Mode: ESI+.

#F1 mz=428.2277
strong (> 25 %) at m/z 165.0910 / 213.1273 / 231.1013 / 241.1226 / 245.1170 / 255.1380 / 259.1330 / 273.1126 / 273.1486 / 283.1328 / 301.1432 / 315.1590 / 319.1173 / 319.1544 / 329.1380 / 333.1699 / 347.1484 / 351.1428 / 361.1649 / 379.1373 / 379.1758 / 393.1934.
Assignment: Likely formula C21H30O8 ([M+NH4]+, ion C21H34NO8+). Estimated probability 0.96. It comes off at 495 s.
Peaks: 379.1758 C20H27O7+ (CH7NO lost); 361.1649 C20H25O6+ (CH9NO2 lost); 333.1699 C19H25O5+ (C2H9NO3 lost); 319.1544 C18H23O5+; 315.1590 C19H23O4+; 301.1432 C18H21O4+; 283.1328 C18H19O3+; 231.1013 C14H15O3+; 213.1273 C15H17O+; 165.0910 C10H13O2+

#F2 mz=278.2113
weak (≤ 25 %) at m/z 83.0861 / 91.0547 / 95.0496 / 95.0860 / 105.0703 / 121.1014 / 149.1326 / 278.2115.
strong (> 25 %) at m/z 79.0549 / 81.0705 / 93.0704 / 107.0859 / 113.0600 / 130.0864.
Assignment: The ion is C17H28NO2+. Estimated probability 0.99. It comes off at 502 s.
Peaks: 278.2115 C17H28NO2+ precursor; 130.0864 C6H12NO2+; 121.1014 C9H13+; 113.0600 C6H9O2+; 107.0859 C8H11+; 95.0860 C7H11+; 95.0496 C6H7O+; 93.0704 C7H9+; 91.0547 C7H7+; 83.0861 C6H11+; 81.0705 C6H9+; 79.0549 C6H7+

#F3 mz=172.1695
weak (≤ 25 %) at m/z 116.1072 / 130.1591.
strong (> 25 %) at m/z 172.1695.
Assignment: Likely formula C10H21NO ([M+H]+, ion C10H22NO+). Estimated probability 0.99. It comes off at 503 s.
Possible structures for C10H21NO [M+H]+ (probability): N,N-Dibutylacetamide, CCCCN(CCCC)C(C)=O: 0.39; something else: 0.61
Peaks: 172.1695 C10H22NO+ precursor; 130.1591 C8H20N+ (C2H2O lost); 116.1072 C6H14NO+ (C4H8 lost)

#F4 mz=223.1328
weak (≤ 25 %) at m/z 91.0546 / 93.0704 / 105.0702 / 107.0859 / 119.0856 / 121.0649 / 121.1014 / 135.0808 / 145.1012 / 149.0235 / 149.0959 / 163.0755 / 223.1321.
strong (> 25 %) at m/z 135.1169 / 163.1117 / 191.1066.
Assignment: The ion is C13H19O3+. Estimated probability 1.00. It comes off at 506 s.
Peaks: 223.1321 C13H19O3+ precursor; 191.1066 C12H15O2+ (CH4O lost); 163.1117 C11H15O+ (C2H4O2 lost); 149.0959 C10H13O+ (C3H6O2 lost); 145.1012 C11H13+ (C2H6O3 lost); 135.1169 C10H15+ (C3H4O3 lost); 135.0808 C9H11O+ (C4H8O2 lost); 121.1014 C9H13+; 121.0649 C8H9O+; 107.0859 C8H11+; 93.0704 C7H9+

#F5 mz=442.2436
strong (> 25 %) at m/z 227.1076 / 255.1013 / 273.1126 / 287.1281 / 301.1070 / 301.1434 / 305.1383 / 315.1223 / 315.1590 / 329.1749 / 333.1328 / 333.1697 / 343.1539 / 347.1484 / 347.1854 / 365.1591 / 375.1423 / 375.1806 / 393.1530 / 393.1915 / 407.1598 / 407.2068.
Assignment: Likely formula C22H32O8 ([M+NH4]+, ion C22H36NO8+). Estimated probability 0.97. It comes off at 510 s.
Peaks: 407.2068 C22H31O7+ (H2O + NH3 lost); 393.1915 C21H29O7+ (CH7NO lost); 375.1806 C21H27O6+ (CH9NO2 lost); 365.1591 C19H25O7+ (C3H11NO lost); 347.1854 C20H27O5+ (C2H9NO3 lost); 343.1539 C20H23O5+ (C2H13NO3 lost); 333.1697 C19H25O5+; 329.1749 C20H25O4+; 315.1590 C19H23O4+; 227.1076 C15H15O2+

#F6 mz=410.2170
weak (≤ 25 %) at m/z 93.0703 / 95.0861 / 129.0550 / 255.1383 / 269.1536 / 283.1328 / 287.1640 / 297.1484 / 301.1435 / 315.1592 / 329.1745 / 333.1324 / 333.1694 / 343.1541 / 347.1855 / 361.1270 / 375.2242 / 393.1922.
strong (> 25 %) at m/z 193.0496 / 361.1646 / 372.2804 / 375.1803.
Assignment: Likely formula C21H28O7 ([M+NH4]+, ion C21H32NO7+). Estimated probability 0.97. It comes off at 514 s.
Peaks: 393.1922 C21H29O7+ (NH3 lost); 375.1803 C21H27O6+ (H2O + NH3 lost); 361.1646 C20H25O6+ (CH7NO lost); 347.1855 C20H27O5+ (CH5NO2 lost); 343.1541 C20H23O5+ (CH9NO2 lost); 333.1694 C19H25O5+ (C2H7NO2 lost); 329.1745 C20H25O4+ (CH7NO3 lost); 315.1592 C19H23O4+ (C2H9NO3 lost); 301.1435 C18H21O4+; 297.1484 C19H21O3+; 287.1640 C18H23O3+; 283.1328 C18H19O3+; 269.1536 C18H21O2+; 193.0496 C10H9O4+; 129.0550 C6H9O3+; 95.0861 C7H11+; 93.0703 C7H9+

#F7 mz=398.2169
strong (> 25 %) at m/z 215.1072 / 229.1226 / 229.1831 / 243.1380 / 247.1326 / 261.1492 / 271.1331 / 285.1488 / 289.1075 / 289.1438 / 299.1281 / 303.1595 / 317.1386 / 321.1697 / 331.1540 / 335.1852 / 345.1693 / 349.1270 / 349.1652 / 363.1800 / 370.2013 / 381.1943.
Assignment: The ion is C20H32NO7+. Estimated probability 1.00. It comes off at 521 s.
Peaks: 363.1800 C20H27O6+ (H2O + NH3 lost); 349.1652 C19H25O6+ (CH7NO lost); 335.1852 C19H27O5+ (CH5NO2 lost); 331.1540 C19H23O5+ (CH9NO2 lost); 321.1697 C18H25O5+ (C2H7NO2 lost); 317.1386 C18H21O5+ (C2H11NO2 lost); 303.1595 C18H23O4+ (C2H9NO3 lost); 299.1281 C18H19O4+ (C2H13NO3 lost); 289.1438 C17H21O4+; 285.1488 C18H21O3+; 271.1331 C17H19O3+; 261.1492 C16H21O3+; 247.1326 C15H19O3+; 229.1831 C16H23N+•; 215.1072 C14H15O2+

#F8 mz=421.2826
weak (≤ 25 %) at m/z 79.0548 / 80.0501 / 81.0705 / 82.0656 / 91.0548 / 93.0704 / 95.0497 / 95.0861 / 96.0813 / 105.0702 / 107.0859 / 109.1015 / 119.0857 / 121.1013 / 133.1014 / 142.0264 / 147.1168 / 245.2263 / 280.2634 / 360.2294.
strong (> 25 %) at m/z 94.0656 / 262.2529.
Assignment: Likely formula C20H41N2O5P ([M+H]+, ion C20H42N2O5P+). Estimated probability 0.97. It comes off at 522 s.
Possible structures for C20H41N2O5P [M+H]+ (probability): CCCCCCCCCC=CCCC=CC(O)C(N)COP(=O)(O)OCCN (in silico): 0.16; something else: 0.84
Peaks: 280.2634 C18H34NO+; 262.2529 C18H32N+; 245.2263 C18H29+; 142.0264 C2H9NO4P+; 133.1014 C10H13+; 121.1013 C9H13+; 119.0857 C9H11+; 107.0859 C8H11+; 105.0702 C8H9+; 95.0861 C7H11+; 94.0656 C6H8N+; 93.0704 C7H9+; 91.0548 C7H7+; 81.0705 C6H9+; 80.0501 C5H6N+; 79.0548 C6H7+

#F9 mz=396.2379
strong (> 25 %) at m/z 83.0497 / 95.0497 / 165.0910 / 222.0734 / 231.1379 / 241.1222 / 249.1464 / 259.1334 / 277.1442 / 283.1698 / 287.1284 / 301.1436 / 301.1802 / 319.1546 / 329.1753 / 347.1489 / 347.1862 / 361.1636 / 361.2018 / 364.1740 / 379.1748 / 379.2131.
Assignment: Likely formula C21H30O6 ([M+NH4]+, ion C21H34NO6+). Estimated probability 0.95. It comes off at 528 s.
Peaks: 379.2131 C21H31O6+ (NH3 lost); 361.2018 C21H29O5+ (H2O + NH3 lost); 347.1862 C20H27O5+ (CH7NO lost); 329.1753 C20H25O4+ (CH9NO2 lost); 319.1546 C18H23O5+ (C3H11NO lost); 301.1802 C19H25O3+ (C2H9NO3 lost); 301.1436 C18H21O4+ (C3H13NO2 lost); 283.1698 C19H23O2+; 277.1442 C16H21O4+; 231.1379 C15H19O2+; 165.0910 C10H13O2+; 95.0497 C6H7O+; 83.0497 C5H7O+

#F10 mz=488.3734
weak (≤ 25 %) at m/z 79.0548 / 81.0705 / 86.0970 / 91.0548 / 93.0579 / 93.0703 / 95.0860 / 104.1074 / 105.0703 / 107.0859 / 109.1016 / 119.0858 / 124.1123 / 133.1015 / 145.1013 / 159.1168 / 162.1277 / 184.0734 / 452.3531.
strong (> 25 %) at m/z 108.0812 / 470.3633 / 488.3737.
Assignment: The ion is C30H50NO4+. Estimated probability 0.99. It comes off at 529 s.
Peaks: 488.3737 C30H50NO4+ precursor; 470.3633 C30H48NO3+ (H2O lost); 452.3531 C30H46NO2+ (2 H2O lost); 184.0734 C9H12O4+•; 162.1277 C11H16N+; 159.1168 C12H15+; 145.1013 C11H13+; 133.1015 C10H13+; 124.1123 C8H14N+; 119.0858 C9H11+; 109.1016 C8H13+; 108.0812 C7H10N+; 107.0859 C8H11+; 105.0703 C8H9+; 104.1074 C5H14NO+; 95.0860 C7H11+; 93.0703 C7H9+; 91.0548 C7H7+; 86.0970 C5H12N+; 81.0705 C6H9+; 79.0548 C6H7+

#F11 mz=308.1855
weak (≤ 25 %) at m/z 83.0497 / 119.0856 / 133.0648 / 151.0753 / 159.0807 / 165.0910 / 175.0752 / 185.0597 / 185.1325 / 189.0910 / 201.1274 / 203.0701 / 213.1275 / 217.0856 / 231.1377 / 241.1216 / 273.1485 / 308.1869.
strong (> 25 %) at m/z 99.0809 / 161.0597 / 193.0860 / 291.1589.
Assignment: Likely formula C17H22O4 ([M+NH4]+, ion C17H26NO4+). Estimated probability 0.99. It comes off at 532 s.
Peaks: 308.1869 C17H26NO4+ precursor; 291.1589 C17H23O4+ (NH3 lost); 273.1485 C17H21O3+ (H2O + NH3 lost); 231.1377 C15H19O2+ (C2H7NO2 lost); 213.1275 C15H17O+ (C2H9NO3 lost); 201.1274 C14H17O+; 193.0860 C11H13O3+; 189.0910 C12H13O2+; 185.1325 C14H17+; 175.0752 C11H11O2+; 165.0910 C10H13O2+; 161.0597 C10H9O2+; 159.0807 C11H11O+; 151.0753 C9H11O2+; 133.0648 C9H9O+; 119.0856 C9H11+; 99.0809 C6H11O+; 83.0497 C5H7O+

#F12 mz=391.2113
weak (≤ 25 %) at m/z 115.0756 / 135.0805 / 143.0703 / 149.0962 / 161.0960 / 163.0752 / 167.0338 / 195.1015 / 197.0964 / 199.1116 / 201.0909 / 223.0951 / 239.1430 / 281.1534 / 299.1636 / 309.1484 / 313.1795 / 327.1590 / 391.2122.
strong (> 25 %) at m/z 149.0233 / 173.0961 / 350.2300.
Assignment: Likely formula C22H30O6 ([M+H]+, ion C22H31O6+). Estimated probability 0.96. It comes off at 532 s.
Peaks: 391.2122 C22H31O6+ precursor; 327.1590 C20H23O4+ (C2H8O2 lost); 309.1484 C20H21O3+ (C2H10O3 lost); 281.1534 C19H21O2+; 201.0909 C13H13O2+; 173.0961 C12H13O+; 167.0338 C8H7O4+; 161.0960 C11H13O+; 149.0962 C10H13O+; 149.0233 C8H5O3+; 143.0703 C7H11O3+; 115.0756 C6H11O2+

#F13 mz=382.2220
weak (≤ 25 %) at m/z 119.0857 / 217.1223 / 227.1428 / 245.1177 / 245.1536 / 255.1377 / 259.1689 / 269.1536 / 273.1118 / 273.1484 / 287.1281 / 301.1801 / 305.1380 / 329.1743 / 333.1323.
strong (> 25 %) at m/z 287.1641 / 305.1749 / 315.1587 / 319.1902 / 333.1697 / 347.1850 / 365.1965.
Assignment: Likely formula C20H28O6 ([M+NH4]+, ion C20H32NO6+). Estimated probability 0.97. It comes off at 533 s.
Peaks: 365.1965 C20H29O6+ (NH3 lost); 347.1850 C20H27O5+ (H2O + NH3 lost); 333.1697 C19H25O5+ (CH7NO lost); 319.1902 C19H27O4+ (CH5NO2 lost); 305.1749 C18H25O4+ (C2H7NO2 lost); 301.1801 C19H25O3+ (CH7NO3 lost); 287.1641 C18H23O3+ (C2H9NO3 lost); 287.1281 C17H19O4+ (C3H13NO2 lost); 273.1484 C17H21O3+; 269.1536 C18H21O2+; 255.1377 C17H19O2+; 245.1536 C16H21O2+; 217.1223 C14H17O2+; 119.0857 C9H11+

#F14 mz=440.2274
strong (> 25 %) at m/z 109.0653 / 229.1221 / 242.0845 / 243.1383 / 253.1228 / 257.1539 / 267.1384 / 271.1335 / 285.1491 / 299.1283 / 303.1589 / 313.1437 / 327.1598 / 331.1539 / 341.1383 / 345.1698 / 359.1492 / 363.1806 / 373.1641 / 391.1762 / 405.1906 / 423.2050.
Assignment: Likely formula C22H30O8 ([M+NH4]+, ion C22H34NO8+). Estimated probability 0.90. It comes off at 534 s.
Peaks: 405.1906 C22H29O7+ (H2O + NH3 lost); 391.1762 C21H27O7+ (CH7NO lost); 363.1806 C20H27O6+ (C2H7NO2 lost); 359.1492 C20H23O6+ (C2H11NO2 lost); 345.1698 C20H25O5+ (C2H9NO3 lost); 341.1383 C20H21O5+ (C2H13NO3 lost); 331.1539 C19H23O5+; 327.1598 C20H23O4+; 313.1437 C19H21O4+; 303.1589 C18H23O4+; 257.1539 C17H21O2+; 243.1383 C16H19O2+; 229.1221 C15H17O2+; 109.0653 C7H9O+

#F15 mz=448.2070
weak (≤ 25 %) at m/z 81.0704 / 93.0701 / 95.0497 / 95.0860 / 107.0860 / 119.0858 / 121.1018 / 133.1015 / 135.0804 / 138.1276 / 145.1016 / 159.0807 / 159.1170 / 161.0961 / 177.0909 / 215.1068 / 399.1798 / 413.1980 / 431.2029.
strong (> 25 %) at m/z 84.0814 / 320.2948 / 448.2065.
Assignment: No confident match or formula. It comes off at 534 s.

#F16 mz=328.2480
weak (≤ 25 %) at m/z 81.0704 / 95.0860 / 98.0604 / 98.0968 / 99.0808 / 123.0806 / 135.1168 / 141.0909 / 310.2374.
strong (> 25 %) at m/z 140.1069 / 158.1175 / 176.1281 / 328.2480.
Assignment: Level 3: C18H33NO4 | [M+H]+ | C(C)(C)CC1NC(=O)CCCCCCCC(C)OC(=O)CC1O or isomer. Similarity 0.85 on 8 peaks. It comes off at 535 s.
Peaks: 328.2480 C18H34NO4+ precursor; 310.2374 C18H32NO3+ (H2O lost); 176.1281 C8H18NO3+; 158.1175 C8H16NO2+; 140.1069 C8H14NO+; 135.1168 C10H15+; 123.0806 C8H11O+

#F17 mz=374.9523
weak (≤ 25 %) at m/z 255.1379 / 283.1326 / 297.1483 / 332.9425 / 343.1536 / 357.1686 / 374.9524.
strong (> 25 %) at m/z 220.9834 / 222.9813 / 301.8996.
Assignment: Unassigned. It comes off at 536 s.

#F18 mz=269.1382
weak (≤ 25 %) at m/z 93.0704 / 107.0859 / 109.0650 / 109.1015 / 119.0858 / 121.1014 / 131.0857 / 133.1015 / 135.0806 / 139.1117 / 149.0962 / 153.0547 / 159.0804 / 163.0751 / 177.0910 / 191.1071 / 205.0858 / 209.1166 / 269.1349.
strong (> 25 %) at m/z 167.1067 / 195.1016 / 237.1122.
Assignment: Likely formula C14H20O5 ([M+H]+, ion C14H21O5+). Estimated probability 0.97. It comes off at 538 s.
Peaks: 237.1122 C13H17O4+ (CH4O lost); 205.0858 C12H13O3+ (C2H8O2 lost); 195.1016 C11H15O3+ (C3H6O2 lost); 191.1071 C12H15O2+ (C2H6O3 lost); 177.0910 C11H13O2+ (C3H8O3 lost); 167.1067 C10H15O2+; 159.0804 C11H11O+; 149.0962 C10H13O+; 139.1117 C9H15O+; 135.0806 C9H11O+; 133.1015 C10H13+; 131.0857 C10H11+; 121.1014 C9H13+; 109.1015 C8H13+; 107.0859 C8H11+

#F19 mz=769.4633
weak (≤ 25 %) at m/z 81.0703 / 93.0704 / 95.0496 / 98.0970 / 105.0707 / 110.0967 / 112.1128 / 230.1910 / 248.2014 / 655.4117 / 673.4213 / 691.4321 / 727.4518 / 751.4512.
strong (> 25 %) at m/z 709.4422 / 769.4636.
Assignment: Unassigned. It comes off at 539 s.

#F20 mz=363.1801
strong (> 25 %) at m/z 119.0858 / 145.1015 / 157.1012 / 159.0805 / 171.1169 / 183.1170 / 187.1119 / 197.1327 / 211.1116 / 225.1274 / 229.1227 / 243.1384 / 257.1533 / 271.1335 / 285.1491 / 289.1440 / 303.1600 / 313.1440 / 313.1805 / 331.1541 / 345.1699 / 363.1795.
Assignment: The ion is C20H27O6+. Estimated probability 1.00. It comes off at 540 s.
Peaks: 363.1795 C20H27O6+ precursor; 345.1699 C20H25O5+ (H2O lost); 331.1541 C19H23O5+ (CH4O lost); 313.1440 C19H21O4+ (CH6O2 lost); 303.1600 C18H23O4+ (C2H4O2 lost); 289.1440 C17H21O4+ (C3H6O2 lost); 285.1491 C18H21O3+ (C2H6O3 lost); 271.1335 C17H19O3+ (C3H8O3 lost); 257.1533 C17H21O2+; 243.1384 C16H19O2+; 229.1227 C15H17O2+; 225.1274 C16H17O+; 211.1116 C15H15O+; 197.1327 C15H17+; 187.1119 C13H15O+; 183.1170 C14H15+; 171.1169 C13H15+; 159.0805 C11H11O+; 157.1012 C12H13+; 145.1015 C11H13+; 119.0858 C9H11+

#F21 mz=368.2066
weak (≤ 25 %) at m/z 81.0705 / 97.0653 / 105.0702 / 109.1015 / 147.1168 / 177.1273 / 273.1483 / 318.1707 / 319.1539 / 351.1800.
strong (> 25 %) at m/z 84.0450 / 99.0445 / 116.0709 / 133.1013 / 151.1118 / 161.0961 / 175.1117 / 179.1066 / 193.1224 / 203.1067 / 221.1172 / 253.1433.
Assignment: The ion is C19H30NO6+. Estimated probability 0.99. It comes off at 545 s.
Peaks: 351.1800 C19H27O6+ (NH3 lost); 319.1539 C18H23O5+ (CH7NO lost); 318.1707 C18H24NO4+ (CH6O2 lost); 273.1483 C17H21O3+ (C2H9NO3 lost); 253.1433 C14H21O4+; 221.1172 C13H17O3+; 203.1067 C13H15O2+; 193.1224 C12H17O2+; 179.1066 C11H15O2+; 177.1273 C12H17O+; 175.1117 C12H15O+; 161.0961 C11H13O+; 151.1118 C10H15O+; 147.1168 C11H15+; 133.1013 C10H13+; 109.1015 C8H13+; 105.0702 C8H9+; 99.0445 C5H7O2+; 97.0653 C6H9O+; 81.0705 C6H9+

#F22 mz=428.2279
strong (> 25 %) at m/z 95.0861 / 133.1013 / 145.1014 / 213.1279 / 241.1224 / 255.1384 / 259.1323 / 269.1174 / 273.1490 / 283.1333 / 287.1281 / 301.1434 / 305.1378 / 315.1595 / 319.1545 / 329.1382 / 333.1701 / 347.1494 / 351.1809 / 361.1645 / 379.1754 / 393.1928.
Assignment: Likely formula C21H30O8 ([M+NH4]+, ion C21H34NO8+). Estimated probability 0.95. It comes off at 545 s.
Peaks: 393.1928 C21H29O7+ (H2O + NH3 lost); 379.1754 C20H27O7+ (CH7NO lost); 361.1645 C20H25O6+ (CH9NO2 lost); 351.1809 C19H27O6+ (C2H7NO2 lost); 347.1494 C19H23O6+ (C2H11NO2 lost); 333.1701 C19H25O5+ (C2H9NO3 lost); 329.1382 C19H21O5+ (C2H13NO3 lost); 319.1545 C18H23O5+; 315.1595 C19H23O4+; 301.1434 C18H21O4+; 283.1333 C18H19O3+; 213.1279 C15H17O+; 145.1014 C11H13+; 133.1013 C10H13+; 95.0861 C7H11+

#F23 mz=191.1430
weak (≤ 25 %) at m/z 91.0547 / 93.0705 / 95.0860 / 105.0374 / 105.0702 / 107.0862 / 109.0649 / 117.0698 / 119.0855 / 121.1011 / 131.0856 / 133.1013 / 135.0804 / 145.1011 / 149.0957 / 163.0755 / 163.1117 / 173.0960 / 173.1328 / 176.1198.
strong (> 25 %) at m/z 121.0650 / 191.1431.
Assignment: The ion is C13H19O+. Estimated probability 1.00. It comes off at 545 s.
Peaks: 191.1431 C13H19O+ precursor; 173.1328 C13H17+ (H2O lost); 149.0957 C10H13O+ (C3H6 lost); 145.1011 C11H13+ (C2H6O lost); 135.0804 C9H11O+ (C4H8 lost); 133.1013 C10H13+ (C3H6O lost); 131.0856 C10H11+ (C3H8O lost); 121.1011 C9H13+ (C4H6O lost); 121.0650 C8H9O+ (C5H10 lost); 119.0855 C9H11+ (C4H8O lost); 107.0862 C8H11+ (C5H8O lost); 105.0702 C8H9+ (C5H10O lost); 95.0860 C7H11+ (C6H8O lost); 93.0705 C7H9+ (C6H10O lost); 91.0547 C7H7+

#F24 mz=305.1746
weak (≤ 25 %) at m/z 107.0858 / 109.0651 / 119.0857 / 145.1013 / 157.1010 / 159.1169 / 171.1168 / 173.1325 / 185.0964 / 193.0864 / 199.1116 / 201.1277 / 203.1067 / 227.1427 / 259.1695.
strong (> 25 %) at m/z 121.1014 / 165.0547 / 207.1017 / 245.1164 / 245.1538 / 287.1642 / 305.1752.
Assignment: The ion is C18H25O4+. Estimated probability 1.00. It comes off at 546 s.
Peaks: 305.1752 C18H25O4+ precursor; 287.1642 C18H23O3+ (H2O lost); 259.1695 C17H23O2+ (CH2O2 lost); 245.1538 C16H21O2+ (C2H4O2 lost); 227.1427 C16H19O+ (C2H6O3 lost); 207.1017 C12H15O3+ (C6H10O lost); 203.1067 C13H15O2+; 201.1277 C14H17O+; 199.1116 C14H15O+; 193.0864 C11H13O3+; 185.0964 C13H13O+; 173.1325 C13H17+; 171.1168 C13H15+; 165.0547 C9H9O3+; 159.1169 C12H15+; 157.1010 C12H13+; 145.1013 C11H13+; 121.1014 C9H13+; 119.0857 C9H11+; 109.0651 C7H9O+; 107.0858 C8H11+

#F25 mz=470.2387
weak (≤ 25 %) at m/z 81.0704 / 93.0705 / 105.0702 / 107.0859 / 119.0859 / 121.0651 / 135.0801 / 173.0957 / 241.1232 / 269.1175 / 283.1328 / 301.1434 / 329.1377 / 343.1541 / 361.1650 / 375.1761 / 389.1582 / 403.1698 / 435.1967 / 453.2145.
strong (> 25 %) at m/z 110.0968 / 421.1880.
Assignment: The ion is C23H36NO9+. Estimated probability 0.99. It comes off at 547 s.
Peaks: 453.2145 C23H33O9+ (NH3 lost); 421.1880 C22H29O8+ (CH7NO lost); 361.1650 C20H25O6+; 343.1541 C20H23O5+; 241.1232 C16H17O2+; 173.0957 C12H13O+; 135.0801 C9H11O+; 121.0651 C8H9O+; 119.0859 C9H11+; 107.0859 C8H11+; 105.0702 C8H9+; 93.0705 C7H9+; 81.0704 C6H9+

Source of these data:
Source given for the study: environmental samples
Instrument: Q Exactive
Sample: setting: California Current Ecosystem, open ocean; material: seawater dissolved organic matter; extract: solid-phase extraction, PPL cartridge
Data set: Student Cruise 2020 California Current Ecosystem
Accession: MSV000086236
